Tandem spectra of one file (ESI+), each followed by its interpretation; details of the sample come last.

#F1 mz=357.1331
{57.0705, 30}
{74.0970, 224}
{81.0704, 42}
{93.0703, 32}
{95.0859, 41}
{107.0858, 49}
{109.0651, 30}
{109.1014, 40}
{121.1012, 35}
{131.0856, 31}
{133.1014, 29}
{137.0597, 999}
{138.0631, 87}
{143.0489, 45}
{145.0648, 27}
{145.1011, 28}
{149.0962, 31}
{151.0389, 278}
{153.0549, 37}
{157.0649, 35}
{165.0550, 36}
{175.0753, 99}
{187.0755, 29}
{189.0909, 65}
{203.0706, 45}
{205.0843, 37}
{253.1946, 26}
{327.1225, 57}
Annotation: The ion is C20H21O6+. RT = 422 s.
Assigned peaks: 81.0704 C6H9+; 95.0859 C7H11+; 107.0858 C8H11+; 109.1014 C8H13+; 137.0597 C8H9O2+; 143.0489 C10H7O+; 151.0389 C8H7O3+; 175.0753 C11H11O2+; 189.0909 C12H13O2+; 203.0706 C12H11O3+; 327.1225 C19H19O5+ (loss of CH2O)

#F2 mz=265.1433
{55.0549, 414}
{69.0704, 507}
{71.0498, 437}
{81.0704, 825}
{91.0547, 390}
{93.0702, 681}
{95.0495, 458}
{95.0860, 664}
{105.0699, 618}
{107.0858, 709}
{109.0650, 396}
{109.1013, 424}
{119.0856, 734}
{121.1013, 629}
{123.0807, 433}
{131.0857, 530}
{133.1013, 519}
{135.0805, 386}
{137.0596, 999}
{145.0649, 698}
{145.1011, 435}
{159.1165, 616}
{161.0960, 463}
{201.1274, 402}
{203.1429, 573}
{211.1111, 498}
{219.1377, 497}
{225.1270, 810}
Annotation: The ion is C15H21O4+. RT = 421 s.
Possible structures for C15H20O4 [M+H]+ (probability): C=C1C(=O)OCC1CC=C(C)CC1CC(C)C(=O)O1, p=32%; other, p=68%
Assigned peaks: 55.0549 C4H7+; 69.0704 C5H9+; 71.0498 C4H7O+; 81.0704 C6H9+; 91.0547 C7H7+; 93.0702 C7H9+; 95.0495 C6H7O+; 95.0860 C7H11+; 105.0699 C8H9+; 107.0858 C8H11+; 109.0650 C7H9O+; 109.1013 C8H13+; 119.0856 C9H11+; 137.0596 C8H9O2+; 145.0649 C10H9O+; 161.0960 C11H13O+; 201.1274 C14H17O+ (loss of CH2O2 + H2O); 203.1429 C14H19O+ (loss of CH2O3); 219.1377 C14H19O2+ (loss of CH2O2)

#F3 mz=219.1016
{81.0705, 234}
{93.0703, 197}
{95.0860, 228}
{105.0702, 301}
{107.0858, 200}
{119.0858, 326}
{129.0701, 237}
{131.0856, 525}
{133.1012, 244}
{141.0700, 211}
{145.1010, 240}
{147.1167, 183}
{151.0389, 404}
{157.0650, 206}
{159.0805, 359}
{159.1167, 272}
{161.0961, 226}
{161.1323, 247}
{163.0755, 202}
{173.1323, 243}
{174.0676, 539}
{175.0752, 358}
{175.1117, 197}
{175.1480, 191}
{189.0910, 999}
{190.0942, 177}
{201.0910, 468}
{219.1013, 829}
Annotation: The ion is C13H15O3+. RT = 424 s.
Possible structures (probability): COc1cc(C2OCC3COCC32)ccc1O as [M+H-H2O]+, p=8%; 6-(4-hydroxy-3-methoxyphenyl)hexa-3,5-dien-2-one, COc1cc(C=CC=CC(C)=O)ccc1O as [M+H]+, p=7%; CC(=O)c1ccc2c(c1)C(O)C(C(C)(C)O)O2 as [M+H-H2O]+, p=6%; other, p=79%
Assigned peaks: 81.0705 C6H9+; 93.0703 C7H9+; 95.0860 C7H11+; 105.0702 C8H9+; 107.0858 C8H11+; 119.0858 C9H11+; 129.0701 C10H9+ (loss of C3H6O3); 141.0700 C11H9+ (loss of C2H6O3); 147.1167 C11H15+ (loss of C2O3); 151.0389 C8H7O3+ (loss of C5H8); 157.0650 C11H9O+ (loss of C2H6O2); 159.0805 C11H11O+ (loss of C2H4O2); 161.0961 C11H13O+ (loss of C2H2O2); 163.0755 C10H11O2+ (loss of C3H4O); 174.0676 C11H10O2+•; 175.0752 C11H11O2+ (loss of C2H4O); 175.1117 C12H15O+ (loss of CO2); 189.0910 C12H13O2+ (loss of CH2O); 201.0910 C13H13O2+ (loss of H2O); 219.1013 C13H15O3+ (precursor)

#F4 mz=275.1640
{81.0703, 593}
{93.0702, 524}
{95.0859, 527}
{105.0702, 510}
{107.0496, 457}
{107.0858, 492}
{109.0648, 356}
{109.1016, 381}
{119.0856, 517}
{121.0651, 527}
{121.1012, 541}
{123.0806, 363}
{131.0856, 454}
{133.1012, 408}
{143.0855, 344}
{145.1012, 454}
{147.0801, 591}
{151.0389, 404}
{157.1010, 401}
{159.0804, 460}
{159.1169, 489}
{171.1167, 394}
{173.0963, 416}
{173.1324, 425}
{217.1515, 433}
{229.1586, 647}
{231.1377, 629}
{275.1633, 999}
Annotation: The ion is C17H23O3+. RT = 427 s.
Possible structures for C17H22O3 [M+H]+ (probability): Podocarpic acid, CC1(C(=O)O)CCCC2(C)c3cc(O)ccc3CCC12, p=33%; C=C1CCCC2(C)Cc3occ(C)c3C(OC(C)=O)C12, p=4%; other, p=63%
Assigned peaks: 81.0703 C6H9+; 93.0702 C7H9+; 95.0859 C7H11+; 105.0702 C8H9+; 107.0496 C7H7O+; 107.0858 C8H11+; 109.0648 C7H9O+; 109.1016 C8H13+; 119.0856 C9H11+; 121.0651 C8H9O+; 143.0855 C11H11+; 151.0389 C8H7O3+; 157.1010 C12H13+; 159.0804 C11H11O+; 171.1167 C13H15+; 173.0963 C12H13O+; 173.1324 C13H17+; 229.1586 C16H21O+ (loss of CH2O2); 231.1377 C15H19O2+ (loss of C2H4O); 275.1633 C17H23O3+ (precursor)

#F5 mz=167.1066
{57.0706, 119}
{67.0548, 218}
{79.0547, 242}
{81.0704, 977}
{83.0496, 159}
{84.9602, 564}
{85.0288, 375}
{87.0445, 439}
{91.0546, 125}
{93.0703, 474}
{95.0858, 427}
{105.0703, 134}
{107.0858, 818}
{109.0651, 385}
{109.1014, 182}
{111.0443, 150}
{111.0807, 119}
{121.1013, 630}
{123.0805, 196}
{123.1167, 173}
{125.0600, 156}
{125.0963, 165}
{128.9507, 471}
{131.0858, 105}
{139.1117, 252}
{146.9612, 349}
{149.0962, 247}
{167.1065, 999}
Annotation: The ion is C10H15O2+. RT = 429 s.
Assigned peaks: 57.0706 C4H9+; 67.0548 C5H7+; 79.0547 C6H7+ (loss of C4H8O2); 81.0704 C6H9+ (loss of C4H6O2); 83.0496 C5H7O+ (loss of C5H8O); 85.0288 C4H5O2+ (loss of C6H10); 87.0445 C4H7O2+ (loss of C6H8); 91.0546 C7H7+ (loss of C3H8O2); 93.0703 C7H9+ (loss of C3H6O2); 95.0858 C7H11+ (loss of C3H4O2); 105.0703 C8H9+ (loss of C2H6O2); 107.0858 C8H11+ (loss of C2H4O2); 109.0651 C7H9O+ (loss of C3H6O); 109.1014 C8H13+ (loss of C2H2O2); 111.0443 C6H7O2+ (loss of C4H8); 111.0807 C7H11O+ (loss of C3H4O); 123.1167 C9H15+ (loss of CO2); 125.0600 C7H9O2+ (loss of C3H6); 125.0963 C8H13O+ (loss of C2H2O); 139.1117 C9H15O+ (loss of CO); 167.1065 C10H15O2+ (precursor)

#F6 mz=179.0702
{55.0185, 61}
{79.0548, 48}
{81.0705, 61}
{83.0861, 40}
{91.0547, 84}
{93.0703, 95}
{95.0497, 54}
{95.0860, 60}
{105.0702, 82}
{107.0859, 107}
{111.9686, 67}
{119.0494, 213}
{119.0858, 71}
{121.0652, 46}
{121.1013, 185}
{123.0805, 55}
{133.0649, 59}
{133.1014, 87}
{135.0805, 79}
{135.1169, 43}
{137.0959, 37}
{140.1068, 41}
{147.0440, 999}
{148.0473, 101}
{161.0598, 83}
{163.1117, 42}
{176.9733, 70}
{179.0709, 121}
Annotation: The ion is C10H11O3+. RT = 423 s.
Assigned peaks: 55.0185 C3H3O+; 79.0548 C6H7+; 81.0705 C6H9+ (loss of C4H2O3); 91.0547 C7H7+ (loss of C3H4O3); 93.0703 C7H9+ (loss of C3H2O3); 95.0497 C6H7O+ (loss of C4H4O2); 95.0860 C7H11+ (loss of C3O3); 105.0702 C8H9+ (loss of C2H2O3); 107.0859 C8H11+ (loss of C2O3); 119.0494 C8H7O+ (loss of C2H4O2); 121.0652 C8H9O+ (loss of C2H2O2); 133.0649 C9H9O+ (loss of CH2O2); 147.0440 C9H7O2+ (loss of CH4O); 161.0598 C10H9O2+ (loss of H2O); 179.0709 C10H11O3+ (precursor)

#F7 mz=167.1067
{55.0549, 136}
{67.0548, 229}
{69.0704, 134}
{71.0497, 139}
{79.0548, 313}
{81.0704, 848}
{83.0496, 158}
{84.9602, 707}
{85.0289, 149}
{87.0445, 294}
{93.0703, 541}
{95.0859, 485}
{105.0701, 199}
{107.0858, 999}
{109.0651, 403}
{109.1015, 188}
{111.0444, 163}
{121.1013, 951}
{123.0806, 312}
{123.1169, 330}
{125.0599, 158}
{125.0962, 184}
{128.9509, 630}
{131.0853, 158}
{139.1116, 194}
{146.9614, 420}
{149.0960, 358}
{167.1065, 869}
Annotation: The ion is C10H15O2+. RT = 423 s.
Assigned peaks: 55.0549 C4H7+; 67.0548 C5H7+; 69.0704 C5H9+ (loss of C5H6O2); 71.0497 C4H7O+ (loss of C6H8O); 79.0548 C6H7+ (loss of C4H8O2); 81.0704 C6H9+ (loss of C4H6O2); 83.0496 C5H7O+ (loss of C5H8O); 85.0289 C4H5O2+ (loss of C6H10); 87.0445 C4H7O2+ (loss of C6H8); 93.0703 C7H9+ (loss of C3H6O2); 95.0859 C7H11+ (loss of C3H4O2); 105.0701 C8H9+ (loss of C2H6O2); 107.0858 C8H11+ (loss of C2H4O2); 109.0651 C7H9O+ (loss of C3H6O); 109.1015 C8H13+ (loss of C2H2O2); 111.0444 C6H7O2+ (loss of C4H8); 123.1169 C9H15+ (loss of CO2); 125.0599 C7H9O2+ (loss of C3H6); 125.0962 C8H13O+ (loss of C2H2O); 139.1116 C9H15O+ (loss of CO); 167.1065 C10H15O2+ (precursor)

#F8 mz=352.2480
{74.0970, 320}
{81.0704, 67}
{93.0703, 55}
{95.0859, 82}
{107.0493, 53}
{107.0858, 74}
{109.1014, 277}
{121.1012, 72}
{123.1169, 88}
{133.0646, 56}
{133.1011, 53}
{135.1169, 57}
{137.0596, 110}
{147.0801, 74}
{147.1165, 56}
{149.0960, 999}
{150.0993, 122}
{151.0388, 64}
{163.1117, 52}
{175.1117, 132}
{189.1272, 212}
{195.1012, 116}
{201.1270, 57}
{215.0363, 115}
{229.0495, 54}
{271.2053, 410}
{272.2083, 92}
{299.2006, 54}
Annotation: The ion is C20H34NO4+. Class: Prenol lipids. RT = 428 s.
Assigned peaks: 81.0704 C6H9+; 93.0703 C7H9+; 95.0859 C7H11+; 107.0493 C7H7O+; 107.0858 C8H11+; 109.1014 C8H13+; 123.1169 C9H15+; 133.0646 C9H9O+; 135.1169 C10H15+; 137.0596 C8H9O2+; 147.1165 C11H15+; 151.0388 C8H7O3+; 163.1117 C11H15O+; 175.1117 C12H15O+; 189.1272 C13H17O+; 195.1012 C11H15O3+; 271.2053 C19H27O+ (loss of CH7NO3); 299.2006 C20H27O2+ (loss of 2 H2O + NH3)

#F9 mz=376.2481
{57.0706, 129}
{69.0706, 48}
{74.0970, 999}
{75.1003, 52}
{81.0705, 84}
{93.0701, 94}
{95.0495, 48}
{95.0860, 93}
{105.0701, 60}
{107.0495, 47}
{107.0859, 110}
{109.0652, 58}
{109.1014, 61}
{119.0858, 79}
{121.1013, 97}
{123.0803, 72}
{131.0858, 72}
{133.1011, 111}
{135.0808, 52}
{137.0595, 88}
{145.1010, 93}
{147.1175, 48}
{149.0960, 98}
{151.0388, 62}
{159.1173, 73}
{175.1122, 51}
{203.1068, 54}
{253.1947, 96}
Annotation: The ion is C22H34NO4+. RT = 424 s.
Assigned peaks: 57.0706 C4H9+; 69.0706 C5H9+; 81.0705 C6H9+; 93.0701 C7H9+; 95.0495 C6H7O+; 95.0860 C7H11+; 105.0701 C8H9+; 107.0495 C7H7O+; 107.0859 C8H11+; 109.0652 C7H9O+; 109.1014 C8H13+; 119.0858 C9H11+; 137.0595 C8H9O2+; 147.1175 C11H15+; 151.0388 C8H7O3+; 175.1122 C12H15O+; 203.1068 C13H15O2+; 253.1947 C19H25+

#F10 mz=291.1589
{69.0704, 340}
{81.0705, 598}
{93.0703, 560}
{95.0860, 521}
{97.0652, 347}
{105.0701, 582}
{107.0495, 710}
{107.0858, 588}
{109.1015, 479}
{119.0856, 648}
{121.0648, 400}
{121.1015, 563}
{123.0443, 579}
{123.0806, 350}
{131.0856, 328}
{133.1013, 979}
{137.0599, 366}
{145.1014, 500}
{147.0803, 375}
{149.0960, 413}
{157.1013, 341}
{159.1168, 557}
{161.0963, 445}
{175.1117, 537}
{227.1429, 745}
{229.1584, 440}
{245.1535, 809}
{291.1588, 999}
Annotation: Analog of 7alpha-Hydroxydehydrocostus lactone (C=C1CCC2(O)C(=C)C(=O)OC2C2C(=C)CCC12); mass difference +44.0262, +C2H4O. (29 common, 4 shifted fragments) Formula C17H22O4, [M+H]+. Treat the relationship as a lead only. RT = 425 s.
Assigned peaks: 69.0704 C5H9+; 81.0705 C6H9+; 93.0703 C7H9+; 95.0860 C7H11+; 97.0652 C6H9O+; 105.0701 C8H9+; 107.0858 C8H11+; 109.1015 C8H13+; 119.0856 C9H11+; 121.0648 C8H9O+; 157.1013 C12H13+; 161.0963 C11H13O+; 175.1117 C12H15O+; 227.1429 C16H19O+ (loss of CH2O2 + H2O); 245.1535 C16H21O2+ (loss of CH2O2); 291.1588 C17H23O4+ (precursor)

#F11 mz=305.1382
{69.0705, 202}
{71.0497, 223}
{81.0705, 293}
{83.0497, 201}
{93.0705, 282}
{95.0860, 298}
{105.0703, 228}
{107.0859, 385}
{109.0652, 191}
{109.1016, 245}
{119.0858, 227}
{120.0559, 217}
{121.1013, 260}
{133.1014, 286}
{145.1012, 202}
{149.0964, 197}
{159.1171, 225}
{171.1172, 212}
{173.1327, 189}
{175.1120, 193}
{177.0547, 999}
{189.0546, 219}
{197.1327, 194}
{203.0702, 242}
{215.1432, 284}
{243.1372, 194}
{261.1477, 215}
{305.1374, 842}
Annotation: The ion is C17H21O5+. RT = 424 s.
Assigned peaks: 69.0705 C5H9+; 71.0497 C4H7O+; 81.0705 C6H9+; 83.0497 C5H7O+; 93.0705 C7H9+; 95.0860 C7H11+; 105.0703 C8H9+; 107.0859 C8H11+; 109.0652 C7H9O+; 109.1016 C8H13+; 119.0858 C9H11+; 171.1172 C13H15+; 173.1327 C13H17+; 175.1120 C12H15O+; 177.0547 C10H9O3+; 189.0546 C11H9O3+; 197.1327 C15H17+; 203.0702 C12H11O3+; 215.1432 C15H19O+ (loss of C2H2O4); 305.1374 C17H21O5+ (precursor)

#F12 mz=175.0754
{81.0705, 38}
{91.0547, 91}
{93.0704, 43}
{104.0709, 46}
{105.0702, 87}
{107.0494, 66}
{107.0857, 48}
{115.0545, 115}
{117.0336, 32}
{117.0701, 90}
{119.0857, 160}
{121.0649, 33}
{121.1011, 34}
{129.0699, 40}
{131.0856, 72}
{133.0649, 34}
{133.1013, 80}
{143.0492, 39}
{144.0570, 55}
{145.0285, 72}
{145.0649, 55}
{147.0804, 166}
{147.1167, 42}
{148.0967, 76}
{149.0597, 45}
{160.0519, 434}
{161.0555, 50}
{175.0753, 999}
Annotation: The ion is C11H11O2+. RT = 426 s.
Assigned peaks: 91.0547 C7H7+ (loss of C4H4O2); 93.0704 C7H9+ (loss of C4H2O2); 105.0702 C8H9+ (loss of C3H2O2); 107.0494 C7H7O+ (loss of C4H4O); 115.0545 C9H7+ (loss of C2H4O2); 117.0336 C8H5O+ (loss of C3H6O); 117.0701 C9H9+ (loss of C2H2O2); 119.0857 C9H11+ (loss of C2O2); 121.0649 C8H9O+ (loss of C3H2O); 129.0699 C10H9+ (loss of CH2O2); 133.0649 C9H9O+ (loss of C2H2O); 143.0492 C10H7O+ (loss of CH4O); 144.0570 C10H8O+•; 145.0285 C9H5O2+ (loss of C2H6); 145.0649 C10H9O+ (loss of CH2O); 149.0597 C9H9O2+ (loss of C2H2); 160.0519 C10H8O2+•; 175.0753 C11H11O2+ (precursor)

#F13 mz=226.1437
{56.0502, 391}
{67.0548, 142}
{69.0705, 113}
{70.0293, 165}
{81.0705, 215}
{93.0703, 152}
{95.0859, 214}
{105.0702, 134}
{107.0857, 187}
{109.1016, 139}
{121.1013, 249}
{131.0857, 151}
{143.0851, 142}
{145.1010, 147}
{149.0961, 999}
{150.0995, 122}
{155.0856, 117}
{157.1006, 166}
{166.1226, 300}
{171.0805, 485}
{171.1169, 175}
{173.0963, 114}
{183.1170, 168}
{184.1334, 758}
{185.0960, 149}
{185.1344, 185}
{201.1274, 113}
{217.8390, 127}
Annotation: The ion is C12H20NO3+. RT = 425 s.
Assigned peaks: 56.0502 C3H6N+; 67.0548 C5H7+; 69.0705 C5H9+; 70.0293 C3H4NO+; 81.0705 C6H9+; 93.0703 C7H9+; 95.0859 C7H11+; 105.0702 C8H9+; 107.0857 C8H11+; 109.1016 C8H13+; 143.0851 C11H11+ (loss of CH9NO3); 155.0856 C12H11+ (loss of H9NO3); 166.1226 C10H16NO+ (loss of C2H4O2); 173.0963 C12H13O+ (loss of 2 H2O + NH3); 184.1334 C10H18NO2+ (loss of C2H2O)

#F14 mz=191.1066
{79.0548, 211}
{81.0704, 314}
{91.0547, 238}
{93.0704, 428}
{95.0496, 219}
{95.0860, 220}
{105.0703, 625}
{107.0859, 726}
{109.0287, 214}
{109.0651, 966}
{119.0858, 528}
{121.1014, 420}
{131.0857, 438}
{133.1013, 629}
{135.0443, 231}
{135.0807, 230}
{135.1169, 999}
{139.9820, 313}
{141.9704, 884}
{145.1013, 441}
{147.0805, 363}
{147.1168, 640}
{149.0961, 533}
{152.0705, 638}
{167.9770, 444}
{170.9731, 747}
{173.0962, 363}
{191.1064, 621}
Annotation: The ion is C12H15O2+. RT = 425 s.
Assigned peaks: 79.0548 C6H7+; 81.0704 C6H9+; 91.0547 C7H7+; 93.0704 C7H9+ (loss of C5H6O2); 95.0496 C6H7O+ (loss of C6H8O); 95.0860 C7H11+ (loss of C5H4O2); 105.0703 C8H9+ (loss of C4H6O2); 107.0859 C8H11+ (loss of C4H4O2); 109.0287 C6H5O2+ (loss of C6H10); 109.0651 C7H9O+ (loss of C5H6O); 119.0858 C9H11+ (loss of C3H4O2); 135.0443 C8H7O2+ (loss of C4H8); 135.1169 C10H15+ (loss of C2O2); 147.1168 C11H15+ (loss of CO2); 173.0962 C12H13O+ (loss of H2O); 191.1064 C12H15O2+ (precursor)

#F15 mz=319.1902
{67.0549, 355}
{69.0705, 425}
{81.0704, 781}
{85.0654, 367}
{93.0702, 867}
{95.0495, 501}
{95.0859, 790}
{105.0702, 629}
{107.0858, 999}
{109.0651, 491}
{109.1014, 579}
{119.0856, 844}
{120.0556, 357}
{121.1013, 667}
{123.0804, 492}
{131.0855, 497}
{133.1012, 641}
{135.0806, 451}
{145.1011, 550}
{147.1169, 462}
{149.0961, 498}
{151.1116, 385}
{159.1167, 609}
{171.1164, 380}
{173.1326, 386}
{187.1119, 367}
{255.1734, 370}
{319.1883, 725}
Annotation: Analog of 7-ethenyl-1,4a,7-trimethyl-6-oxo-2,3,4,8,8a,9,10,10a-octahydrophenanthrene-1-carboxylic acid (C=CC1(C)CC2CCC3C(C)(C(=O)O)CCCC3(C)C2=CC1=O); mass difference +1.9793, +O -CH2. 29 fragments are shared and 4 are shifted. That gives C19H26O4 ([M+H]+). The scaffold is a hypothesis. RT = 426 s.
Assigned peaks: 67.0549 C5H7+; 69.0705 C5H9+; 81.0704 C6H9+; 93.0702 C7H9+; 95.0495 C6H7O+; 95.0859 C7H11+; 105.0702 C8H9+; 107.0858 C8H11+; 109.0651 C7H9O+; 109.1014 C8H13+; 119.0856 C9H11+; 147.1169 C11H15+; 151.1116 C10H15O+; 171.1164 C13H15+; 173.1326 C13H17+; 319.1883 C19H27O4+ (precursor)

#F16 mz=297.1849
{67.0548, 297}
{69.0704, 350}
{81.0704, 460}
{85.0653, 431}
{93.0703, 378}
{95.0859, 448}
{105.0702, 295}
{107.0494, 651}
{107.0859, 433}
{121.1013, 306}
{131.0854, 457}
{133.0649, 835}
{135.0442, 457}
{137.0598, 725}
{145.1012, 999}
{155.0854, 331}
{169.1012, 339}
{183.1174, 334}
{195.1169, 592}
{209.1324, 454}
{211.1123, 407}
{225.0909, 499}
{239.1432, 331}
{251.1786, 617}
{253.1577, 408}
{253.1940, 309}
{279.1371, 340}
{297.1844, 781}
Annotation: The ion is C20H25O2+. RT = 427 s.
Assigned peaks: 67.0548 C5H7+; 69.0704 C5H9+; 81.0704 C6H9+; 85.0653 C5H9O+; 93.0703 C7H9+; 95.0859 C7H11+; 105.0702 C8H9+; 107.0494 C7H7O+; 107.0859 C8H11+; 133.0649 C9H9O+; 135.0442 C8H7O2+; 137.0598 C8H9O2+; 155.0854 C12H11+; 169.1012 C13H13+; 183.1174 C14H15+; 195.1169 C15H15+; 209.1324 C16H17+ (loss of C4H8O2); 211.1123 C15H15O+ (loss of C5H10O); 225.0909 C15H13O2+ (loss of C5H12); 239.1432 C17H19O+ (loss of C3H6O); 297.1844 C20H25O2+ (precursor)

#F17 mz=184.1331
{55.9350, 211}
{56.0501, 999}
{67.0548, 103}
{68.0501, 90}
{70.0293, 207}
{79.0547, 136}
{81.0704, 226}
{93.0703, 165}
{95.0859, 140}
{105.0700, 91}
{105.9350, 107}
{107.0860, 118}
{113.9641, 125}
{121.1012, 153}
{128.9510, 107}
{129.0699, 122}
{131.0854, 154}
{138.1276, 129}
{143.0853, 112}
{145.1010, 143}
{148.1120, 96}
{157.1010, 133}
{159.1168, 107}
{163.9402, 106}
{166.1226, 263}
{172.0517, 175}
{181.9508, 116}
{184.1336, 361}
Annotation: The ion is C10H18NO2+. RT = 429 s.
Assigned peaks: 56.0501 C3H6N+; 67.0548 C5H7+; 68.0501 C4H6N+; 70.0293 C3H4NO+; 79.0547 C6H7+; 81.0704 C6H9+; 93.0703 C7H9+ (loss of C3H9NO2); 95.0859 C7H11+ (loss of C3H7NO2); 105.0700 C8H9+ (loss of C2H9NO2); 107.0860 C8H11+ (loss of C2H7NO2); 138.1276 C9H16N+ (loss of CH2O2); 148.1120 C10H14N+ (loss of 2 H2O); 166.1226 C10H16NO+ (loss of H2O); 184.1336 C10H18NO2+ (precursor)

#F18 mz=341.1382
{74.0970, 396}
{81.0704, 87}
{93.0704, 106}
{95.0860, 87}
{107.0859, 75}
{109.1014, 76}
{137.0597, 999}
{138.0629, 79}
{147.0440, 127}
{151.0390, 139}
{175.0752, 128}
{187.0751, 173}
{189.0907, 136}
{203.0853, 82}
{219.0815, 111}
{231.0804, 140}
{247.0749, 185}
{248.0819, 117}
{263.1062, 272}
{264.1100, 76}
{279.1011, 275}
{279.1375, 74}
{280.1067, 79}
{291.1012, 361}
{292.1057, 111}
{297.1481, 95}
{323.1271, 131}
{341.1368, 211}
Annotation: The ion is C20H21O5+. RT = 427 s.
Possible structures (probability): pinoresinol, COc1cc(C2OCC3C(c4ccc(O)c(OC)c4)OCC23)ccc1O as [M+H-H2O]+, p=23%; COc1cc(C2OCC3C(c4ccc5c(c4)CO5)OCC23)ccc1O as [M+H]+, p=3%; other, p=74%
Assigned peaks: 81.0704 C6H9+; 93.0704 C7H9+; 95.0860 C7H11+; 107.0859 C8H11+; 109.1014 C8H13+; 137.0597 C8H9O2+; 147.0440 C9H7O2+; 151.0390 C8H7O3+; 175.0752 C11H11O2+; 187.0751 C12H11O2+; 189.0907 C12H13O2+; 203.0853 C16H11+; 219.0815 C16H11O+; 231.0804 C17H11O+; 247.0749 C17H11O2+ (loss of C3H10O3); 341.1368 C20H21O5+ (precursor)

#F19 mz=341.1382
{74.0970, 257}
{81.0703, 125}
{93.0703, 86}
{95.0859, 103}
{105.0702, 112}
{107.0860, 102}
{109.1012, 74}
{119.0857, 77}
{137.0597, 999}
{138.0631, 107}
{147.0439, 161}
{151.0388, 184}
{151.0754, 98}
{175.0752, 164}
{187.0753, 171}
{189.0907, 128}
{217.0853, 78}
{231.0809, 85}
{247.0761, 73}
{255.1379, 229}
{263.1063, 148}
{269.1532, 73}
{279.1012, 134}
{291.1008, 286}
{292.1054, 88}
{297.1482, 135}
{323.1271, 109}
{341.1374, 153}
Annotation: The ion is C20H21O5+. RT = 421 s.
Possible structures (probability): pinoresinol, COc1cc(C2OCC3C(c4ccc(O)c(OC)c4)OCC23)ccc1O as [M+H-H2O]+, p=23%; COc1cc(C2OCC3C(c4ccc5c(c4)CO5)OCC23)ccc1O as [M+H]+, p=3%; other, p=74%
Assigned peaks: 81.0703 C6H9+; 93.0703 C7H9+; 95.0859 C7H11+; 105.0702 C8H9+; 107.0860 C8H11+; 109.1012 C8H13+; 119.0857 C9H11+; 137.0597 C8H9O2+; 147.0439 C9H7O2+; 151.0388 C8H7O3+; 151.0754 C9H11O2+; 175.0752 C11H11O2+; 187.0753 C12H11O2+; 189.0907 C12H13O2+; 231.0809 C17H11O+; 247.0761 C17H11O2+ (loss of C3H10O3); 255.1379 C17H19O2+ (loss of C3H2O3); 263.1063 C18H15O2+ (loss of C2H6O3); 269.1532 C18H21O2+ (loss of C2O3); 279.1012 C18H15O3+ (loss of C2H6O2); 341.1374 C20H21O5+ (precursor)

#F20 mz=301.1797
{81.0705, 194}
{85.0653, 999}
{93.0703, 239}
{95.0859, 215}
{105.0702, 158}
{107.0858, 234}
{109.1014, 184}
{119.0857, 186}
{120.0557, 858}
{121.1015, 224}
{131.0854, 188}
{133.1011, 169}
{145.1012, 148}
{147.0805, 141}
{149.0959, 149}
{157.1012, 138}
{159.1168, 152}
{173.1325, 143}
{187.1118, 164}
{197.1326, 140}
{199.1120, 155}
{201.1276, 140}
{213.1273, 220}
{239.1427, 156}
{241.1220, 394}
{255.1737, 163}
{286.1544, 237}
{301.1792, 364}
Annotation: The ion is C19H25O3+. RT = 424 s.
Assigned peaks: 81.0705 C6H9+; 85.0653 C5H9O+; 93.0703 C7H9+; 95.0859 C7H11+; 105.0702 C8H9+; 107.0858 C8H11+; 109.1014 C8H13+; 119.0857 C9H11+; 157.1012 C12H13+; 173.1325 C13H17+; 187.1118 C13H15O+; 197.1326 C15H17+; 199.1120 C14H15O+; 201.1276 C14H17O+; 213.1273 C15H17O+ (loss of C4H8O2); 239.1427 C17H19O+ (loss of C2H6O2); 241.1220 C16H17O2+ (loss of C3H8O); 301.1792 C19H25O3+ (precursor)

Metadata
Source given for the study: environmental samples
MS platform: Q Exactive HF
Preparation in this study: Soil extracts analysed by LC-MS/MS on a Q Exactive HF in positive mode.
Material: forest soil
Setting: forest
Method: positive mode LC-MS/MS, Q Exactive HF
Study: Tuebingen Forest Soil Meta-Metabolome
Tags: Soil, Meta-Metabolome
